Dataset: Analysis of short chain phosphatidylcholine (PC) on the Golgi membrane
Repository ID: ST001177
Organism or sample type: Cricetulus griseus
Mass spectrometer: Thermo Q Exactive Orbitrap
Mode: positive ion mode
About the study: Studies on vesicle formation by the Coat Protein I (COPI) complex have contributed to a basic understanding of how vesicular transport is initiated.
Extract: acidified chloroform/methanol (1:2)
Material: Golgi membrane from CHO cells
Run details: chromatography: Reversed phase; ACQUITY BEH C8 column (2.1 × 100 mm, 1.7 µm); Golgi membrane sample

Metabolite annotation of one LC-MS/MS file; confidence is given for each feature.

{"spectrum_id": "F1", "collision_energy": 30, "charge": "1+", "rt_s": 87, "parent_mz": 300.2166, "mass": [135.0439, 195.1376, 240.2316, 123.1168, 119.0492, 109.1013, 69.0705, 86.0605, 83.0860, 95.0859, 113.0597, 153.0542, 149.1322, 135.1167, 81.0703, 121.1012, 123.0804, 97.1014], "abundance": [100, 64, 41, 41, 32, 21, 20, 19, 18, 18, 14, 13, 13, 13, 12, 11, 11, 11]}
Ion formula C16H30NO4+; adduct and structure open.
Candidates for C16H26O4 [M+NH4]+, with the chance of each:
CC12CC(O)C3C(C)(C)C(O)CCC3(C)C1CC(=O)O2 0.14
other 0.86
Assigned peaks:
69.0705 C5H9+
81.0703 C6H9+
83.0860 C6H11+
86.0605 C4H8NO+
95.0859 C7H11+
97.1014 C7H13+
109.1013 C8H13+
113.0597 C6H9O2+
119.0492 C8H7O+
121.1012 C9H13+
123.0804 C8H11O+
135.0439 C8H7O2+
135.1167 C10H15+
149.1322 C11H17+
153.0542 C8H9O3+
195.1376 C12H19O2+

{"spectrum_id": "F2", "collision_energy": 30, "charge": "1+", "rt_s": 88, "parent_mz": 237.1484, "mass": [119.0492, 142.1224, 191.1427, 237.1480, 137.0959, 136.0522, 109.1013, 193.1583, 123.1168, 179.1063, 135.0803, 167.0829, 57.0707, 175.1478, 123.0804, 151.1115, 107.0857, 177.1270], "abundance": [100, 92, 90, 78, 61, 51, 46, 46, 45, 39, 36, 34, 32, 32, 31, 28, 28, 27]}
Likely formula C14H20O3 ([M+H]+, ion C14H21O3+).
Assigned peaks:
57.0707 C4H9+
107.0857 C8H11+
109.1013 C8H13+
119.0492 C8H7O+
123.0804 C8H11O+
135.0803 C9H11O+
136.0522 C8H8O2+•
137.0959 C9H13O+
151.1115 C10H15O+
175.1478 C13H19+
177.1270 C12H17O+
179.1063 C11H15O2+
191.1427 C13H19O+
193.1583 C13H21O+
237.1480 C14H21O3+ precursor

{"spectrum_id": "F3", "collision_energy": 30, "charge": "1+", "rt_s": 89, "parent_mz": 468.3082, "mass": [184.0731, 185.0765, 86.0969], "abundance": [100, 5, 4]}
Ion formula C22H47NO7P+; adduct and structure open. Likely class: Glycerophospholipids.
Assigned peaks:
184.0731 C5H15NO4P+

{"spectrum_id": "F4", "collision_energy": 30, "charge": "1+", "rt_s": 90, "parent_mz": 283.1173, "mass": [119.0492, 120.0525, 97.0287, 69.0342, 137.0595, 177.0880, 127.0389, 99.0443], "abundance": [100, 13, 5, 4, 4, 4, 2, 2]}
Ion formula C14H19O6+; adduct and structure open. This ion alone may not settle the call.
Assigned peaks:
69.0342 C4H5O+
97.0287 C5H5O2+
119.0492 C8H7O+

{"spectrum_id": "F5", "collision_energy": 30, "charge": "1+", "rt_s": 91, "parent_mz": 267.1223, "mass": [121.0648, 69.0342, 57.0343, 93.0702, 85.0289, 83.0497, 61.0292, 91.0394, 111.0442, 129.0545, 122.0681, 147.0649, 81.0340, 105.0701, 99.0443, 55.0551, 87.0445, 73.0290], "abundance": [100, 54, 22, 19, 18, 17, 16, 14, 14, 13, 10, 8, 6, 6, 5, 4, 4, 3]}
Ion formula C14H19O5+; adduct and structure open.
Candidates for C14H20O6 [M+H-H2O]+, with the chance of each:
Cc1ccc(C2OC(CO)C(O)C(C(O)CO)O2)cc1 0.06
Cc1ccc(C2OCC(O)C(C(O)C(O)CO)O2)cc1 0.06
other 0.88
Assigned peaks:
57.0343 C3H5O+
61.0292 C2H5O2+
69.0342 C4H5O+
81.0340 C5H5O+
83.0497 C5H7O+
85.0289 C4H5O2+
91.0394 C3H7O3+
93.0702 C7H9+
99.0443 C5H7O2+
105.0701 C8H9+
111.0442 C6H7O2+
121.0648 C8H9O+
129.0545 C6H9O3+
147.0649 C6H11O4+

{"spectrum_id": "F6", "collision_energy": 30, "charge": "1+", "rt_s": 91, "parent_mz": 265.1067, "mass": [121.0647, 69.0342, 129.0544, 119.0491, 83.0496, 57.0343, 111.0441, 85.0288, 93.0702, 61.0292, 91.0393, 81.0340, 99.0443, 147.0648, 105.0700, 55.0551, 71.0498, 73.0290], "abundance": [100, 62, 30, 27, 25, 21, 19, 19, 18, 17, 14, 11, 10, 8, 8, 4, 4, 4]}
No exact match. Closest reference: 4,6-O-Benzylidene-D-glucopyranose, OC1OC2COC(c3ccccc3)OC2C(O)C1O ([M+H-H2O]+ 251.0914), shifted by +14.0157 (+CH2). Ion formula C14H17O5+. Probably one more CH2 (methylated form or homolog); the site is not known. The scaffold is a hypothesis.
Assigned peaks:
57.0343 C3H5O+
69.0342 C4H5O+
71.0498 C4H7O+
81.0340 C5H5O+
83.0496 C5H7O+
85.0288 C4H5O2+
93.0702 C7H9+
99.0443 C5H7O2+
111.0441 C6H7O2+
119.0491 C8H7O+
121.0647 C8H9O+
129.0544 C6H9O3+

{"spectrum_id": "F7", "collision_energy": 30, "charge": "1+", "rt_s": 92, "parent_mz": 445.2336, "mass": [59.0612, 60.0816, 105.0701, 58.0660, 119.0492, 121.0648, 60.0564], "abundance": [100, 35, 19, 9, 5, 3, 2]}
Ion formula C24H33N2O6+; adduct and structure open. This ion alone may not settle the call.
Assigned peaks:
58.0660 C3H8N+
59.0612 C2H7N2+
60.0816 C3H10N+
105.0701 C8H9+
119.0492 C8H7O+

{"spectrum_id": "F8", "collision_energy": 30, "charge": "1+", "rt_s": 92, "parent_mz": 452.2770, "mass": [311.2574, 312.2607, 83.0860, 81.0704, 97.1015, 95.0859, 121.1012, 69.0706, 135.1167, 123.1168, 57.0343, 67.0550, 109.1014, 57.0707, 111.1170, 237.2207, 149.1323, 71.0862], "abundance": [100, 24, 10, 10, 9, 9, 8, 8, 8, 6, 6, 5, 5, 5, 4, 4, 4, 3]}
Lipid: LPE 16:1 (C21H42NO7P, [M+H]+).
Assigned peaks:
57.0343 C3H5O+
57.0707 C4H9+
67.0550 C5H7+
69.0706 C5H9+
81.0704 C6H9+
83.0860 C6H11+
95.0859 C7H11+
97.1015 C7H13+
109.1014 C8H13+
121.1012 C9H13+
135.1167 C10H15+

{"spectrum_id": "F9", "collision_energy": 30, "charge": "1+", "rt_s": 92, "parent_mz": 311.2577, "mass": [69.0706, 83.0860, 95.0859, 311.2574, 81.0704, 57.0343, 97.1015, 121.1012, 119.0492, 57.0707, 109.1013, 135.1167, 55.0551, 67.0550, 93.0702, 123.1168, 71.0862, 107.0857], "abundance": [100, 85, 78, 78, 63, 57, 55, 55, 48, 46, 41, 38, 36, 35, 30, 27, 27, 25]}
Ion formula C19H35O3+; adduct and structure open. Likely class: Glycerolipids. May be an in-source fragment. Possibly an in-source product of F8.
Assigned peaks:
55.0551 C4H7+
57.0343 C3H5O+
57.0707 C4H9+
67.0550 C5H7+
69.0706 C5H9+
71.0862 C5H11+
81.0704 C6H9+
83.0860 C6H11+
93.0702 C7H9+
95.0859 C7H11+
97.1015 C7H13+
107.0857 C8H11+
109.1013 C8H13+
119.0492 C8H7O+
121.1012 C9H13+
135.1167 C10H15+
311.2574 C19H35O3+ precursor

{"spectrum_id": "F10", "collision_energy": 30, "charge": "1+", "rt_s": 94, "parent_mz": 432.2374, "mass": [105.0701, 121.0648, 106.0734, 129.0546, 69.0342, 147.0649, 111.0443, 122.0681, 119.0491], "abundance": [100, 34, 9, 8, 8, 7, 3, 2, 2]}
Likely formula C24H30O6 ([M+NH4]+, ion C24H34NO6+).
Assigned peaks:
69.0342 C4H5O+
105.0701 C8H9+
121.0648 C8H9O+
129.0546 C6H9O3+
147.0649 C6H11O4+

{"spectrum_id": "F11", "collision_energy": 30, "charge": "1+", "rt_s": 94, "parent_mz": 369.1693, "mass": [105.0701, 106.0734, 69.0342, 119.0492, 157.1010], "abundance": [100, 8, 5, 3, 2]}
Ion formula C22H25O5+; adduct and structure open.
Candidates, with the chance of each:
Cc1ccc(C2OC3COC(c4ccc(C)cc4)OC3C(C(O)CO)O2)cc1 as [M+H-H2O]+ 0.30
Cc1ccc(C2OCC3OC4COC(c5ccc(C)cc5)OC4C3O2)cc1 as [M+H]+ (in silico) 0.04
Cc1ccc(C2OCC3OCC4OC(c5ccc(C)cc5)OC4C3O2)cc1 as [M+H]+ (in silico) 0.04
other 0.62
Assigned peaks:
69.0342 C4H5O+
105.0701 C8H9+

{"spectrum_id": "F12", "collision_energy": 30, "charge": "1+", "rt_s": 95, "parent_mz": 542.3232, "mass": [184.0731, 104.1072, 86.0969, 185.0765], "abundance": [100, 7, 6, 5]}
LPC 20:5, C28H48NO7P, [M+H]+; lysophosphatidylcholine by its class-specific fragments.
Assigned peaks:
86.0969 C5H12N+
104.1072 C5H14NO+
184.0731 C5H15NO4P+

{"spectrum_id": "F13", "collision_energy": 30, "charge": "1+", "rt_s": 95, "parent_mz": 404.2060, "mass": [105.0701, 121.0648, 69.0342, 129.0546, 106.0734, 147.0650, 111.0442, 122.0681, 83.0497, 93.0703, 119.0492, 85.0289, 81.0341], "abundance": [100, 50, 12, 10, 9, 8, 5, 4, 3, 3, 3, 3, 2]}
Likely formula C22H26O6 ([M+NH4]+, ion C22H30NO6+).
Candidates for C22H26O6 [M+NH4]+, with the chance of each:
Cc1ccc(C2OC3COC(c4ccc(C)cc4)OC3C(C(O)CO)O2)cc1 0.47
Cc1ccc(C2OCC(C(O)C(O)C3COC(c4ccc(C)cc4)O3)O2)cc1 0.09
Cc1ccccc1C1OC2COC(c3ccccc3C)OC2C(C(O)CO)O1 0.04
Cc1ccc(C2OCC(C3OC(c4ccc(C)cc4)OC3C(O)CO)O2)cc1 0.03
other 0.37
Assigned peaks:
69.0342 C4H5O+
105.0701 C8H9+
111.0442 C6H7O2+
121.0648 C8H9O+
129.0546 C6H9O3+
147.0650 C6H11O4+

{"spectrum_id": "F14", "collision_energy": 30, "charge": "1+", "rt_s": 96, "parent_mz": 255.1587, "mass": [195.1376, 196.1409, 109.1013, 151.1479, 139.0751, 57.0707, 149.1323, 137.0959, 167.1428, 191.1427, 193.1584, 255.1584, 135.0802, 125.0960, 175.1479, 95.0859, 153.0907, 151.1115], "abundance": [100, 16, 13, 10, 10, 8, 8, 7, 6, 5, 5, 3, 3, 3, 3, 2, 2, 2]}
Ion formula C14H23O4+; adduct and structure open.
Assigned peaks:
57.0707 C4H9+
109.1013 C8H13+
137.0959 C9H13O+
139.0751 C8H11O2+
149.1323 C11H17+
151.1479 C11H19+
167.1428 C11H19O+
191.1427 C13H19O+
193.1584 C13H21O+
195.1376 C12H19O2+
255.1584 C14H23O4+ precursor

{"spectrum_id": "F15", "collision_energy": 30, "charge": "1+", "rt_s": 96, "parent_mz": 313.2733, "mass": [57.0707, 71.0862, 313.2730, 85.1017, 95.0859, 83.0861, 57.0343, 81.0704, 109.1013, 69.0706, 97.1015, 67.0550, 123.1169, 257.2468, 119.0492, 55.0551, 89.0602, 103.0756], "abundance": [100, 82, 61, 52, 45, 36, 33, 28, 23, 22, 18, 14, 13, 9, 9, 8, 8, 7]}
Ion formula C19H37O3+; adduct and structure open.
Assigned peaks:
55.0551 C4H7+
57.0343 C3H5O+
57.0707 C4H9+
67.0550 C5H7+
69.0706 C5H9+
71.0862 C5H11+
81.0704 C6H9+
83.0861 C6H11+
85.1017 C6H13+
95.0859 C7H11+
97.1015 C7H13+
103.0756 C5H11O2+
109.1013 C8H13+
313.2730 C19H37O3+ precursor

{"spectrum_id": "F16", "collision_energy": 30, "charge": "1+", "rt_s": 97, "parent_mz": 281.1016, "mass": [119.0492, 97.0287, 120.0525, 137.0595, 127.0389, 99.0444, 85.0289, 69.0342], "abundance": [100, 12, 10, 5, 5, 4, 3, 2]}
Ion formula C14H17O6+; adduct and structure open.
Assigned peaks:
97.0287 C5H5O2+
119.0492 C8H7O+
127.0389 C6H7O3+
137.0595 C8H9O2+

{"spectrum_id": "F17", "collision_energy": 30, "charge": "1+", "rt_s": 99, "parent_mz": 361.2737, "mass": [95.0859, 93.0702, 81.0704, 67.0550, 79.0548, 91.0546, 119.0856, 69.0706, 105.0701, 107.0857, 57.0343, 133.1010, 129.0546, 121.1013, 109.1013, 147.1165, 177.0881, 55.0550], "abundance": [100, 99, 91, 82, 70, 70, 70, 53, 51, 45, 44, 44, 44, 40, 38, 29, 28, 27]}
Ion formula C23H37O3+; adduct and structure open.
Assigned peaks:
55.0550 C4H7+
57.0343 C3H5O+
67.0550 C5H7+
69.0706 C5H9+
79.0548 C6H7+
81.0704 C6H9+
91.0546 C7H7+
93.0702 C7H9+
95.0859 C7H11+
105.0701 C8H9+
107.0857 C8H11+
109.1013 C8H13+
119.0856 C9H11+
121.1013 C9H13+
129.0546 C6H9O3+
133.1010 C10H13+
147.1165 C11H15+

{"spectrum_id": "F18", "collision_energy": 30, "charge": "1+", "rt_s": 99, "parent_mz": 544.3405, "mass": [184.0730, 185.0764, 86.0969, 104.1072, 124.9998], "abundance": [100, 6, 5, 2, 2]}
LPC 20:4, C28H50NO7P, [M+H]+; lysophosphatidylcholine by its class-specific fragments.
Assigned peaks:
86.0969 C5H12N+
184.0730 C5H15NO4P+

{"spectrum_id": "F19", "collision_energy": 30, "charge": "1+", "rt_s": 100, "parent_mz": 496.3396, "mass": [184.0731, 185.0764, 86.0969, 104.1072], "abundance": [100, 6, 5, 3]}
lysophosphatidylcholine; LPC 16:0; C24H50NO7P; [M+H]+.
Assigned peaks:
86.0969 C5H12N+
184.0731 C5H15NO4P+

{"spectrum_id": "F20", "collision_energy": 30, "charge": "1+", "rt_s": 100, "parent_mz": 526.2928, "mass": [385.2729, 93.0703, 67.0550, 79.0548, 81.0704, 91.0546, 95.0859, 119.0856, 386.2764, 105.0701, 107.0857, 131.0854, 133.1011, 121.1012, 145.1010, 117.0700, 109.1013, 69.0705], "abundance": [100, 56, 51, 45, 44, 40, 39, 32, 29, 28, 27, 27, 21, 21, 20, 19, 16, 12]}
LPE 22:6, C27H44NO7P, [M+H]+; lysophosphatidylethanolamine by its class-specific fragments.
Assigned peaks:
67.0550 C5H7+
69.0705 C5H9+
79.0548 C6H7+
81.0704 C6H9+
91.0546 C7H7+
93.0703 C7H9+
95.0859 C7H11+
105.0701 C8H9+
107.0857 C8H11+
109.1013 C8H13+
117.0700 C9H9+
119.0856 C9H11+
121.1012 C9H13+
131.0854 C10H11+
133.1011 C10H13+
145.1010 C11H13+
